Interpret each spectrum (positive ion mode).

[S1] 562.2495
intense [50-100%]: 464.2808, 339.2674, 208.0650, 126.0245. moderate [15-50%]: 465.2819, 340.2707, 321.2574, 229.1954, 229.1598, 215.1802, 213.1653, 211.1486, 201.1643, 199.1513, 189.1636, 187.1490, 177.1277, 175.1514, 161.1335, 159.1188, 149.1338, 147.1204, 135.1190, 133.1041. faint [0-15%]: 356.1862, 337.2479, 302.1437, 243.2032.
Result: Level 2: C26H45NO9S2 | [M+H-H2O]+ | CC(CCC(=O)NCCS(=O)(=O)O)C1CCC2C3CCC4CC(OS(=O)(=O)O)CCC4(C)C3CC(O)C12C. Elutes at 3.7 min.
Peak assignments: 339.2674 = C24H35O+; 321.2574 = C24H33+; 302.1437 = C14H24NO4S+; 229.1954 = C17H25+; 229.1598 = C16H21O+; 215.1802 = C16H23+; 213.1653 = C16H21+; 211.1486 = C16H19+; 208.0650 = C7H14NO4S+ (piece *C(C)CCC(=O)NCCS(=O)(=O)O); 201.1643 = C15H21+; 199.1513 = C12H23S+; 189.1636 = C14H21+; 187.1490 = C14H19+; 177.1277 = C12H17O+; 175.1514 = C10H23S+; 161.1335 = C12H17+; 159.1188 = C12H15+; 149.1338 = C11H17+; 147.1204 = C8H19S+; 135.1190 = C10H15+; 133.1041 = C7H17S+

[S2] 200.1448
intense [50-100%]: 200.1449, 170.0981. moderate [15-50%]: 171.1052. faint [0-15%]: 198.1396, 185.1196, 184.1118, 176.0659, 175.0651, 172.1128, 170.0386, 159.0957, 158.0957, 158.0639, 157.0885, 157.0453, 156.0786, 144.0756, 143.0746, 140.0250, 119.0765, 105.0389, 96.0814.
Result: Ion C14H18N+, likely [M+H]+ of C14H17N; structure open. Likely class: Quinolines and derivatives. (p = 0.98). Elutes at 4.0 min.
Peak assignments: 184.1118 = C13H14N+ (loss of CH4); 172.1128 = C12H14N+ (loss of C2H4); 170.0981 = C12H12N+ (loss of C2H6); 158.0957 = C11H12N+ (loss of C3H6)

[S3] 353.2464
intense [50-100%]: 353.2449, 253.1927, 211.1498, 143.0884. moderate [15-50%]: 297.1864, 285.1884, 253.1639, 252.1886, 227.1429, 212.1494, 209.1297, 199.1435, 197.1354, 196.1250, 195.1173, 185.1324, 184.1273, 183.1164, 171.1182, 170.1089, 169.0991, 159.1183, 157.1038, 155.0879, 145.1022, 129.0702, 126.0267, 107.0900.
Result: Composition C24H33O2+; not identified further. (p = 1.00). Elutes at 4.5 min.
Peak assignments: 353.2449 = precursor; 297.1864 = C20H25O2+ (loss of C4H8); 285.1884 = C19H25O2+ (loss of C5H8); 227.1429 = C16H19O+ (loss of C8H14O); 211.1498 = C16H19+ (loss of C8H14O2); 195.1173 = C15H15+ (loss of C9H18O2); 185.1324 = C14H17+ (loss of C10H16O2); 183.1164 = C14H15+ (loss of C10H18O2); 171.1182 = C13H15+ (loss of C11H18O2); 159.1183 = C12H15+ (loss of C12H18O2); 145.1022 = C11H13+; 129.0702 = C10H9+

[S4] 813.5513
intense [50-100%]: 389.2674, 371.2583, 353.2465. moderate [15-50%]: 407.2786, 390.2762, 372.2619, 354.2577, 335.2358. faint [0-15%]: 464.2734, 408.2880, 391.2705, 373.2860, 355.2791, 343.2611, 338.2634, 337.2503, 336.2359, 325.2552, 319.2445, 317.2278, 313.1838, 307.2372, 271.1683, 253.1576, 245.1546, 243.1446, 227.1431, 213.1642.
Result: Composition C48H77O10+; not identified further. (p = 1.00). Elutes at 4.7 min.
Peak assignments: 389.2674 = C24H37O4+; 371.2583 = C24H35O3+; 353.2465 = C24H33O2+; 337.2503 = C24H33O+; 335.2358 = C24H31O+; 271.1683 = C18H23O2+; 245.1546 = C16H21O2+; 227.1431 = C16H19O+; 213.1642 = C16H21+

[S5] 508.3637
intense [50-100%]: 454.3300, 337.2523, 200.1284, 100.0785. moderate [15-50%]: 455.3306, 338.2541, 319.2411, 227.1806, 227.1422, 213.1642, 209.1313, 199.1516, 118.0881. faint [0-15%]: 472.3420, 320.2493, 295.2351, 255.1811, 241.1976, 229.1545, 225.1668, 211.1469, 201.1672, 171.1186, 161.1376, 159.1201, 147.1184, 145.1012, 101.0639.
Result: Val-CA, CC(C)C(NC(=O)CCC(C)C1CCC2C3C(O)CC4CC(O)CCC4(C)C3CC(O)C12C)C(=O)O or a close isomer (C29H49NO6, [M+H]+). (p = 0.93). Elutes at 4.7 min.
Peak assignments: 472.3420 = C29H46NO4+ (loss of 2 H2O); 241.1976 = C18H25+; 227.1806 = C17H23+; 227.1422 = C16H19O+; 225.1668 = C17H21+; 213.1642 = C16H21+; 211.1469 = C16H19+; 209.1313 = C16H17+; 200.1284 = C10H18NO3+; 171.1186 = C13H15+; 147.1184 = C11H15+; 145.1012 = C11H13+; 118.0881 = C5H12NO2+

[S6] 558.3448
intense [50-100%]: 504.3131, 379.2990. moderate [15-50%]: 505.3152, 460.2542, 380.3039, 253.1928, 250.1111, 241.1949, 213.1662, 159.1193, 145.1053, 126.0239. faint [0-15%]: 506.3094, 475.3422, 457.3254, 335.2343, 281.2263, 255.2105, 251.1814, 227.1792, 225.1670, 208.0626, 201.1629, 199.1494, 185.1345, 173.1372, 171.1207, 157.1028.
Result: Ion C29H52NO7S+, likely [M+H]+ of C29H51NO7S; structure open. (p = 0.89). Elutes at 4.9 min.
Ranked candidates for C29H51NO7S [M+H]+: CC(CCCC(C)C1CCC2C3C(O)CC4CC(O)CCC4(C)C3CC(O)C12C)C(=O)NCCS(=O)(=O)O: 44%; not listed: 56%
Peak assignments: 504.3131 = C29H46NO4S+ (loss of 3 H2O); 460.2542 = C26H38NO4S+ (loss of C3H14O3); 379.2990 = C27H39O+ (loss of C2H13NO6S); 281.2263 = C21H29+; 255.2105 = C19H27+; 250.1111 = C10H20NO4S+; 241.1949 = C18H25+; 227.1792 = C17H23+; 225.1670 = C14H25S+; 201.1629 = C15H21+; 199.1494 = C15H19+; 173.1372 = C10H21S+; 171.1207 = C10H19S+; 159.1193 = C9H19S+; 157.1028 = C12H13+; 145.1053 = C8H17S+; 126.0239 = C2H8NO3S+

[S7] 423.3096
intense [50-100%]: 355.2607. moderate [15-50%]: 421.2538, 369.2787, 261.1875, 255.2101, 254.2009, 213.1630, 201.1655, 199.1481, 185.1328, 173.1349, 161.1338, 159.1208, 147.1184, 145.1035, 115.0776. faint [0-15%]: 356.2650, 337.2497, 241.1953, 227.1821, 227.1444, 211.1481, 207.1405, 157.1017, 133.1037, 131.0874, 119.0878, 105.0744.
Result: Composition C25H43O5+; not identified further. Likely class: Steroids and steroid derivatives. (p = 0.97). Elutes at 5.2 min.
Ranked candidates for C25H42O5 [M+H]+: Cholic Acid, Methyl Ester, COC(=O)CCC(C)C1CCC2C3C(O)CC4CC(O)CCC4(C)C3CC(O)C12C: 15%; CC(CCC(=O)O)C1CCC2C1(C)C(O)CC1C3(C)CCC(O)CC3CC(O)C12C: 12%; COC1CCC2(C)C(C1)CC(O)C1C2CC(O)C2(C)C(C(C)CCC(=O)O)CCC12: 7%; COC1CC2C(C(O)CC3CC(O)CCC32C)C2CCC(C(C)CCC(=O)O)C12C: 4%; 7-Methyl-cholic acid, CC(CCC(=O)O)C1CCC2C3C(CC(O)C12C)C1(C)CCC(O)CC1CC3(C)O: 4%; not listed: 58%
Peak assignments: 369.2787 = C25H37O2+ (loss of 3 H2O); 355.2607 = C24H35O2+ (loss of CH8O3); 261.1875 = C17H25O2+ (loss of C8H18O3); 227.1821 = C17H23+ (loss of C8H20O5); 227.1444 = C16H19O+ (loss of C9H24O4); 213.1630 = C16H21+; 211.1481 = C16H19+; 207.1405 = C13H19O2+; 201.1655 = C15H21+; 199.1481 = C15H19+; 185.1328 = C14H17+; 161.1338 = C12H17+; 157.1017 = C12H13+; 147.1184 = C11H15+; 131.0874 = C10H11+

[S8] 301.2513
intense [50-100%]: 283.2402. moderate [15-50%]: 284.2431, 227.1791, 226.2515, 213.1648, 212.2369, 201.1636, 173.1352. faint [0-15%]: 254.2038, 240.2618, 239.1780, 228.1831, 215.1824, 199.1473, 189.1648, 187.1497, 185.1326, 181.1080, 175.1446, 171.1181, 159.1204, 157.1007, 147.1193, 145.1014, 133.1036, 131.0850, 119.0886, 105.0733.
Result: Composition C21H33O+; not identified further. (p = 0.98). Elutes at 5.6 min.
Peak assignments: 283.2402 = C21H31+ (loss of H2O); 239.1780 = C18H23+ (loss of C3H10O); 227.1791 = C17H23+ (loss of C4H10O); 215.1824 = C16H23+ (loss of C5H10O); 213.1648 = C16H21+ (loss of C5H12O); 201.1636 = C15H21+ (loss of C6H12O); 199.1473 = C15H19+ (loss of C6H14O); 189.1648 = C14H21+ (loss of C7H12O); 187.1497 = C14H19+ (loss of C7H14O); 185.1326 = C14H17+ (loss of C7H16O); 171.1181 = C13H15+ (loss of C8H18O); 157.1007 = C12H13+ (loss of C9H20O); 145.1014 = C11H13+ (loss of C10H20O); 131.0850 = C10H11+ (loss of C11H22O)

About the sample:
Source given for the study: animalia
MS platform: maXis
Preparation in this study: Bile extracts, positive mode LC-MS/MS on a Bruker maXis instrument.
Method: positive mode LC-MS/MS, maXis
Material: bile
Data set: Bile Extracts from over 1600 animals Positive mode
